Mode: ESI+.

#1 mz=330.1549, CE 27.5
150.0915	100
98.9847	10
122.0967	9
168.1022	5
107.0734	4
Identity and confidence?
Likely formula C15H23NO7 ([M+H]+, ion C15H24NO7+).
Annotated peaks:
- 122.0967 C8H12N+
- 150.0915 C9H12NO+
- 168.1022 C9H14NO2+

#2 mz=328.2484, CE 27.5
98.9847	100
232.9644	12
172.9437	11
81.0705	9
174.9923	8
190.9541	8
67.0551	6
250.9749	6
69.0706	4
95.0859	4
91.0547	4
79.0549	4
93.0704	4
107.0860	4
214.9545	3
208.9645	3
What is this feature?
Unassigned.

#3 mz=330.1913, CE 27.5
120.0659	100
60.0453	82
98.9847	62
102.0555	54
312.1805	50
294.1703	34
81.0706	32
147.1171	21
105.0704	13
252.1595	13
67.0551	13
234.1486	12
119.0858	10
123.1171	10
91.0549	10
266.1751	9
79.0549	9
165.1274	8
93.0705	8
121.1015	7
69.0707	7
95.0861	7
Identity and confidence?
Likely formula C16H27NO6 ([M+H]+, ion C16H28NO6+). Class: Carboxylic acids and derivatives.
Annotated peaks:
- 60.0453 C2H6NO+
- 67.0551 C5H7+
- 69.0707 C5H9+
- 79.0549 C6H7+
- 81.0706 C6H9+
- 91.0549 C7H7+
- 93.0705 C7H9+
- 95.0861 C7H11+
- 102.0555 C4H8NO2+
- 105.0704 C8H9+
- 119.0858 C9H11+
- 120.0659 C4H10NO3+
- 121.1015 C9H13+
- 123.1171 C9H15+
- 147.1171 C11H15+
- 165.1274 C11H17O+
- 234.1486 C14H20NO2+ loss of C2H8O4
- 252.1595 C14H22NO3+ loss of C2H6O3
- 266.1751 C15H24NO3+ loss of CH2O2 + H2O
- 294.1703 C16H24NO4+ loss of 2 H2O
- 312.1805 C16H26NO5+ loss of H2O

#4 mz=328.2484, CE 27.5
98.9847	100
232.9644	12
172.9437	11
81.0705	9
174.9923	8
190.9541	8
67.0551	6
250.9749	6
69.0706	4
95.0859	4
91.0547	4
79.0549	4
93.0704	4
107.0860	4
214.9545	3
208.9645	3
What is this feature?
No confident match or formula.

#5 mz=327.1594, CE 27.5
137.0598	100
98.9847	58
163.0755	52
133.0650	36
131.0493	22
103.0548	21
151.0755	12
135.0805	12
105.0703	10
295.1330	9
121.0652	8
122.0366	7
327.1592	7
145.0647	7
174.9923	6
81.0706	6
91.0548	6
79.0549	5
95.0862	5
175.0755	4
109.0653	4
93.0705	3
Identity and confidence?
Ion formula C20H23O4+; adduct and structure open.
Structure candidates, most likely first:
- Secoisolariciresinol, COc1cc(CC(CO)C(CO)Cc2ccc(O)c(OC)c2)ccc1O as [M+H-2H2O]+ (0.30)
- COc1ccc2c(c1)CC(C1COc3ccc(OC)cc3C1)CO2 as [M+H]+ (0.03)
- none of these (0.67)
Annotated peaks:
- 79.0549 C6H7+
- 81.0706 C6H9+
- 91.0548 C7H7+
- 95.0862 C7H11+
- 103.0548 C8H7+
- 105.0703 C8H9+
- 121.0652 C8H9O+
- 131.0493 C9H7O+
- 133.0650 C9H9O+
- 135.0805 C9H11O+
- 137.0598 C8H9O2+
- 145.0647 C10H9O+
- 151.0755 C9H11O2+
- 163.0755 C10H11O2+
- 175.0755 C11H11O2+
- 295.1330 C19H19O3+ loss of CH4O
- 327.1592 C20H23O4+ precursor

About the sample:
Source given for the study: Rhynchosia volubilis
Mass spectrometer: Q Exactive
Study: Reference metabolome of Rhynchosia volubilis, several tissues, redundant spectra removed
